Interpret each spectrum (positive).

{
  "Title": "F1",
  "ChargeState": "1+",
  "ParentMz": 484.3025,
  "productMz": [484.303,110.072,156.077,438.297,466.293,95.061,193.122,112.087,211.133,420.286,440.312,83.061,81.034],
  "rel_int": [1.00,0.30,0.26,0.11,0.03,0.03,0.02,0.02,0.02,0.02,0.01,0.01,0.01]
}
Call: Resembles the [M+H]+ spectrum of a known compound (CCCCCCCCCCCC(=O)NC(Cc1c[nH]cn1)C(=O)O, m/z 338.2438); the precursor differs by +C6H10O4. Ion C24H42N3O7+, neutral C24H41N3O7. The formula is firmer than the structure. Retention 5.2 min.
Peak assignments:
  83.061: C4H7N2+
  95.061: C5H7N2+
  110.072: C5H8N3+
  112.087: C5H10N3+
  156.077: C6H10N3O2+
  438.297: C23H40N3O5+
  466.293: C24H40N3O6+
  484.303: C24H42N3O7+ precursor

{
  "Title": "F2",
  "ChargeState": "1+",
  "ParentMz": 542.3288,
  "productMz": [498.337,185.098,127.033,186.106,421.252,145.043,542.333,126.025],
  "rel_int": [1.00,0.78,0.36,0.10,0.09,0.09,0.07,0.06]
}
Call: No annotation. Retention 5.3 min.

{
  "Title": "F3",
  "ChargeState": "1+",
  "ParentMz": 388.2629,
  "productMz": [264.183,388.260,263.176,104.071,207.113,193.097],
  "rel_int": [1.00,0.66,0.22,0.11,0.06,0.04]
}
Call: No confident match or formula. Retention 5.3 min.

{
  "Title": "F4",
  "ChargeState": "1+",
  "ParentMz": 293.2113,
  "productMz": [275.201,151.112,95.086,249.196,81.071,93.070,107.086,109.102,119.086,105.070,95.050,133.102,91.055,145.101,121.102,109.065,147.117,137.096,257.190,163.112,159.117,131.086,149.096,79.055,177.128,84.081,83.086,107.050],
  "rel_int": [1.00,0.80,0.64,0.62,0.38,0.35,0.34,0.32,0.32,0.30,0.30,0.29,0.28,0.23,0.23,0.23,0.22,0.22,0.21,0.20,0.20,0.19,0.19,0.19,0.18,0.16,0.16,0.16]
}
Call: Formula only (level 4): ion C18H29O3+; adduct uncertain. Retention 5.3 min.
Peak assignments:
  79.055: C6H7+
  81.071: C6H9+
  83.086: C6H11+
  91.055: C7H7+
  93.070: C7H9+
  95.050: C6H7O+
  95.086: C7H11+
  105.070: C8H9+
  107.050: C7H7O+
  107.086: C8H11+
  109.065: C7H9O+
  109.102: C8H13+
  119.086: C9H11+
  121.102: C9H13+
  131.086: C10H11+
  133.102: C10H13+
  137.096: C9H13O+
  145.101: C11H13+
  147.117: C11H15+
  149.096: C10H13O+
  151.112: C10H15O+
  159.117: C12H15+
  163.112: C11H15O+
  177.128: C12H17O+
  257.190: C18H25O+
  275.201: C18H27O2+

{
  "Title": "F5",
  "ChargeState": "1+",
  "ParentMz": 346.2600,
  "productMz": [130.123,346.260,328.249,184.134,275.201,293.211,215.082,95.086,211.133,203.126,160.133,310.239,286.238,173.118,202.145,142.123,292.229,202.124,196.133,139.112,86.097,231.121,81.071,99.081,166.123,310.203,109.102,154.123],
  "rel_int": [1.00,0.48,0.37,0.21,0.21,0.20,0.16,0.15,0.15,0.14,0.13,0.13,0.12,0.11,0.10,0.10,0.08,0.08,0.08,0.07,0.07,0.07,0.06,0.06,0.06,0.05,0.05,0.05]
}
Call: Ion C18H36NO5+, likely [M+H]+ of C18H35NO5; structure open. Estimated probability 0.74. Retention 5.3 min.
Peak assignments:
  81.071: C6H9+
  86.097: C5H12N+
  95.086: C7H11+
  99.081: C6H11O+
  109.102: C8H13+
  130.123: C7H16NO+
  139.112: C9H15O+
  142.123: C8H16NO+
  154.123: C9H16NO+
  160.133: C8H18NO2+
  166.123: C10H16NO+
  173.118: C9H17O3+
  184.134: C10H18NO2+
  202.145: C10H20NO3+
  275.201: C18H27O2+
  286.238: C16H32NO3+
  292.229: C18H30NO2+
  293.211: C18H29O3+
  310.239: C18H32NO3+
  328.249: C18H34NO4+
  346.260: C18H36NO5+ precursor

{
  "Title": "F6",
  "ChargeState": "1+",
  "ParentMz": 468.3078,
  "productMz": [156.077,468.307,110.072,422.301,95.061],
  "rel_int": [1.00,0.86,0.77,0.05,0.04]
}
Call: Ion C24H42N3O6+, likely [M+H]+ of C24H41N3O6; structure open. Estimated probability 0.97. Retention 5.3 min.
Peak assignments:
  95.061: C5H7N2+
  110.072: C5H8N3+
  156.077: C6H10N3O2+
  422.301: C23H40N3O4+
  468.307: C24H42N3O6+ precursor

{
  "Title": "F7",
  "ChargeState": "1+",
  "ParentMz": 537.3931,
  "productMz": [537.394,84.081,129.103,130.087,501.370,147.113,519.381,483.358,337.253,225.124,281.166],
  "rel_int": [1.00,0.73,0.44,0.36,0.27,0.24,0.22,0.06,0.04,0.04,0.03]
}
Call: Ion C30H53N2O6+, likely [M+H]+ of C30H52N2O6; structure open. Estimated probability 0.97. Retention 5.3 min.
Candidates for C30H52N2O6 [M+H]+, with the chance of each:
  Lys-bMCA, CC(CCC(=O)NC(CCCCN)C(=O)O)C1CCC2C3C(O)C(O)C4CC(O)CCC4(C)C3CCC12C (in silico): 0.07
  Lys-CA, CC(CCC(=O)NC(CCCCN)C(=O)O)C1CCC2C3C(O)CC4CC(O)CCC4(C)C3CC(O)C12C: 0.05
  not listed: 0.88
Peak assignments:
  84.081: C5H10N+
  129.103: C6H13N2O+
  130.087: C6H12NO2+
  147.113: C6H15N2O2+
  225.124: C11H17N2O3+
  281.166: C18H21N2O+
  483.358: C30H47N2O3+
  501.370: C30H49N2O4+
  519.381: C30H51N2O5+
  537.394: C30H53N2O6+ precursor

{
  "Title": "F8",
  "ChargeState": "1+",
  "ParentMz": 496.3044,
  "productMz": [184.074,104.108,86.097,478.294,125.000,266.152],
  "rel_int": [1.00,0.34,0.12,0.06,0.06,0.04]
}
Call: Lipid PC 15:0 (C23H46NO8P, [M+H]+); chains and positions are not fixed. Estimated probability 0.95. Retention 5.3 min.
Peak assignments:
  86.097: C5H12N+
  104.108: C5H14NO+
  125.000: C2H6O4P+
  184.074: C5H15NO4P+
  266.152: C11H25NO4P+
  478.294: C23H45NO7P+

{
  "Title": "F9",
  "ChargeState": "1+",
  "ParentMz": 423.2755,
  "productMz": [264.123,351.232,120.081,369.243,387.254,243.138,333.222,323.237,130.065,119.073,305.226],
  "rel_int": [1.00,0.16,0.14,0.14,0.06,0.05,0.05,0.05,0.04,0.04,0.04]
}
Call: Unassigned. Retention 5.3 min.

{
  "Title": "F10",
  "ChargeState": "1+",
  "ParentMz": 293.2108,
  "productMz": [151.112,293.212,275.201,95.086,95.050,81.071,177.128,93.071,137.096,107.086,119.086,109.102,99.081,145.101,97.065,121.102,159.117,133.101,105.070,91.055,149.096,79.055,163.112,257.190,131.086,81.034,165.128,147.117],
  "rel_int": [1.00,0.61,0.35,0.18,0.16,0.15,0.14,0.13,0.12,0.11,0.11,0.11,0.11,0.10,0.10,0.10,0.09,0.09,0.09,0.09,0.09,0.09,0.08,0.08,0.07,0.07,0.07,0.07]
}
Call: Composition C18H29O3+; not identified further. Estimated probability 1.00. Retention 5.4 min.
Peak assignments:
  79.055: C6H7+
  81.034: C5H5O+
  81.071: C6H9+
  91.055: C7H7+
  93.071: C7H9+
  95.050: C6H7O+
  95.086: C7H11+
  97.065: C6H9O+
  99.081: C6H11O+
  105.070: C8H9+
  107.086: C8H11+
  109.102: C8H13+
  119.086: C9H11+
  121.102: C9H13+
  131.086: C10H11+
  133.101: C10H13+
  137.096: C9H13O+
  145.101: C11H13+
  147.117: C11H15+
  149.096: C10H13O+
  151.112: C10H15O+
  159.117: C12H15+
  163.112: C11H15O+
  165.128: C11H17O+
  177.128: C12H17O+
  257.190: C18H25O+
  275.201: C18H27O2+
  293.212: C18H29O3+ precursor

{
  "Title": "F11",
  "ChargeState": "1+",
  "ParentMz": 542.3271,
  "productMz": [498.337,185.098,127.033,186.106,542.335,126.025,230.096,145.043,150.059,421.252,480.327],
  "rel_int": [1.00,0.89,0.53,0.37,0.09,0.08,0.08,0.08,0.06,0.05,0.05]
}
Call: Unknown. Retention 5.4 min.

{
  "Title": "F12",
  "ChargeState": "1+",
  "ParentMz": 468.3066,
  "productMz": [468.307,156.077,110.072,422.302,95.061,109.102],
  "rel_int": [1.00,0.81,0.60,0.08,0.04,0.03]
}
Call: Ion C24H42N3O6+, likely [M+H]+ of C24H41N3O6; structure open. Class: Carboxylic acids and derivatives. Estimated probability 0.96. Retention 5.4 min.
Peak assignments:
  95.061: C5H7N2+
  109.102: C8H13+
  110.072: C5H8N3+
  156.077: C6H10N3O2+
  422.302: C23H40N3O4+
  468.307: C24H42N3O6+ precursor

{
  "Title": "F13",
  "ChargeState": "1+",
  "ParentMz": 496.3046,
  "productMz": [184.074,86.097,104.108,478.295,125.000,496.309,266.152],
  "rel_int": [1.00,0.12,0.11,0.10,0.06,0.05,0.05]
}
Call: Lipid PC 15:0 (C23H46NO8P, [M+H]+); chains and positions are not fixed. Estimated probability 0.93. Retention 5.4 min.
Peak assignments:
  86.097: C5H12N+
  104.108: C5H14NO+
  125.000: C2H6O4P+
  184.074: C5H15NO4P+
  266.152: C11H25NO4P+
  478.295: C23H45NO7P+
  496.309: C23H47NO8P+ precursor

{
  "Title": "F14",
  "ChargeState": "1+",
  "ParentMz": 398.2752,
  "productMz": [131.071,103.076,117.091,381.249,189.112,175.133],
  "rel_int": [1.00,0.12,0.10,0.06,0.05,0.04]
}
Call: Ion C18H40NO8+, likely [M+NH4]+ of C18H36O8; structure open. Class: Organooxygen compounds. Estimated probability 0.97. Retention 5.4 min.
Candidates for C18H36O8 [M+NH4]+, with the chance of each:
  CC(O)COC(C)COC(C)COC(C)COC(C)COC(C)C(=O)O (in silico): 0.14
  CC(O)COC(C)COC(C)COC(C)C(=O)OC(C)COC(C)CO: 0.05
  not listed: 0.81
Peak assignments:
  103.076: C5H11O2+
  117.091: C6H13O2+
  131.071: C6H11O3+
  175.133: C9H19O3+
  189.112: C9H17O4+
  381.249: C18H37O8+

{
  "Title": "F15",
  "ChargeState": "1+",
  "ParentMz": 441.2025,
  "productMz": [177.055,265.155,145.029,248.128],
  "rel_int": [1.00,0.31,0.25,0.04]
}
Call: Formula C24H28N2O6, ion [M+H]+. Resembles Diferuloyl putrescine (COc1cc(C=CC(=O)NCCCCNC(=O)C=Cc2ccc(O)c(OC)c2)ccc1O) but not peak for peak; possibly an isomer. Retention 5.4 min.
Peak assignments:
  145.029: C9H5O2+
  177.055: C10H9O3+
  248.128: C14H18NO3+
  265.155: C14H21N2O3+

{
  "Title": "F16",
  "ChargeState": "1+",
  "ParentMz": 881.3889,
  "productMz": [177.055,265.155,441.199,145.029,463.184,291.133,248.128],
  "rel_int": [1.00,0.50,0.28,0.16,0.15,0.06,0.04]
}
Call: No confident match or formula. Retention 5.4 min.

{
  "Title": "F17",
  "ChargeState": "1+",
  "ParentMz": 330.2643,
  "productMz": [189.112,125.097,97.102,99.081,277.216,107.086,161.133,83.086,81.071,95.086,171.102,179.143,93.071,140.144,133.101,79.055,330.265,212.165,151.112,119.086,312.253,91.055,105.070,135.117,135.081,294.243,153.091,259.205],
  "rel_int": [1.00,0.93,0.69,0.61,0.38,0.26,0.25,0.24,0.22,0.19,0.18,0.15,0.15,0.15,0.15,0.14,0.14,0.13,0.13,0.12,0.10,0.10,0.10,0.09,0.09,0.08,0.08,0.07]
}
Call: Composition C18H36NO4+; not identified further. Estimated probability 0.93. Retention 5.4 min.
Peak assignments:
  79.055: C6H7+
  81.071: C6H9+
  83.086: C6H11+
  91.055: C7H7+
  93.071: C7H9+
  95.086: C7H11+
  97.102: C7H13+
  99.081: C6H11O+
  105.070: C8H9+
  107.086: C8H11+
  119.086: C9H11+
  125.097: C8H13O+
  133.101: C10H13+
  135.081: C9H11O+
  135.117: C10H15+
  140.144: C9H18N+
  151.112: C10H15O+
  153.091: C9H13O2+
  161.133: C12H17+
  171.102: C9H15O3+
  179.143: C12H19O+
  189.112: C9H17O4+
  212.165: C12H22NO2+
  259.205: C18H27O+
  277.216: C18H29O2+
  294.243: C18H32NO2+
  312.253: C18H34NO3+
  330.265: C18H36NO4+ precursor

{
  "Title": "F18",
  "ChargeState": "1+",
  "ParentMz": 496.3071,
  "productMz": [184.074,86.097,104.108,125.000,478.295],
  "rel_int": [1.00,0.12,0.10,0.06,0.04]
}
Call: Lipid PC 15:0 (C23H46NO8P, [M+H]+); chains and positions are not fixed. Estimated probability 0.94. Retention 5.4 min.
Peak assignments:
  86.097: C5H12N+
  104.108: C5H14NO+
  125.000: C2H6O4P+
  184.074: C5H15NO4P+
  478.295: C23H45NO7P+

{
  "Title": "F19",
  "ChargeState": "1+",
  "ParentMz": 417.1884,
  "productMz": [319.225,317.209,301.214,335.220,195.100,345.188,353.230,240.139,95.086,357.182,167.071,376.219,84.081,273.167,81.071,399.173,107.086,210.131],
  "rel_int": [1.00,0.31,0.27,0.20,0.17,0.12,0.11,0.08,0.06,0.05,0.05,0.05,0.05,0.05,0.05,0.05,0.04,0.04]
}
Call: Unknown. Retention 5.4 min.

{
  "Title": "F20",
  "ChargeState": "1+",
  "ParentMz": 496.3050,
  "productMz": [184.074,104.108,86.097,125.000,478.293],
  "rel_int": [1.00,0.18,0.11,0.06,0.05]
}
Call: Lipid PC 15:0 (C23H46NO8P, [M+H]+); chains and positions are not fixed. Estimated probability 0.95. Retention 5.4 min.
Peak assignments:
  86.097: C5H12N+
  104.108: C5H14NO+
  125.000: C2H6O4P+
  184.074: C5H15NO4P+
  478.293: C23H45NO7P+

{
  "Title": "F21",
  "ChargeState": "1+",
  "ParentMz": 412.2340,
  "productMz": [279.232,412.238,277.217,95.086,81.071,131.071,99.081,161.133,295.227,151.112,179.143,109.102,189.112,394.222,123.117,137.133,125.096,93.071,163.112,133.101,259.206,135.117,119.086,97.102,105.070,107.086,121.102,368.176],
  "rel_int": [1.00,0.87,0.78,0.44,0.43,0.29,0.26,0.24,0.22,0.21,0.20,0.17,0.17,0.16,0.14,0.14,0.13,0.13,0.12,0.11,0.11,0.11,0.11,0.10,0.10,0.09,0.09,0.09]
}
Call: No annotation. Retention 5.4 min.

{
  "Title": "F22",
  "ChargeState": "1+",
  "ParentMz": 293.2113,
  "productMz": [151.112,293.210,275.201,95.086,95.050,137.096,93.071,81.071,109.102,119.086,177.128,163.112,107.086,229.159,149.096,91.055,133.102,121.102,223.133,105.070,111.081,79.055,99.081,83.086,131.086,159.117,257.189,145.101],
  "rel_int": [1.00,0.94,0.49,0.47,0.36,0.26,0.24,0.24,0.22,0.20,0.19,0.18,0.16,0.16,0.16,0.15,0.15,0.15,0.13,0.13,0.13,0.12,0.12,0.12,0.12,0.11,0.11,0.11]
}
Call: Composition C18H29O3+; not identified further. Estimated probability 1.00. Retention 5.5 min.
Peak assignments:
  79.055: C6H7+
  81.071: C6H9+
  83.086: C6H11+
  91.055: C7H7+
  93.071: C7H9+
  95.050: C6H7O+
  95.086: C7H11+
  99.081: C6H11O+
  105.070: C8H9+
  107.086: C8H11+
  109.102: C8H13+
  111.081: C7H11O+
  119.086: C9H11+
  121.102: C9H13+
  131.086: C10H11+
  133.102: C10H13+
  137.096: C9H13O+
  145.101: C11H13+
  149.096: C10H13O+
  151.112: C10H15O+
  159.117: C12H15+
  163.112: C11H15O+
  177.128: C12H17O+
  223.133: C13H19O3+
  229.159: C16H21O+
  275.201: C18H27O2+
  293.210: C18H29O3+ precursor

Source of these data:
Source: Mus musculus
Acquired on: Q Exactive
Preparation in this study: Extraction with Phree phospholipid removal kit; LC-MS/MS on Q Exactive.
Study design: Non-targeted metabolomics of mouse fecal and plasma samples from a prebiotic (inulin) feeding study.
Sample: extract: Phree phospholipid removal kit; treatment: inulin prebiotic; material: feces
Study: Plasma and Fecal Samples
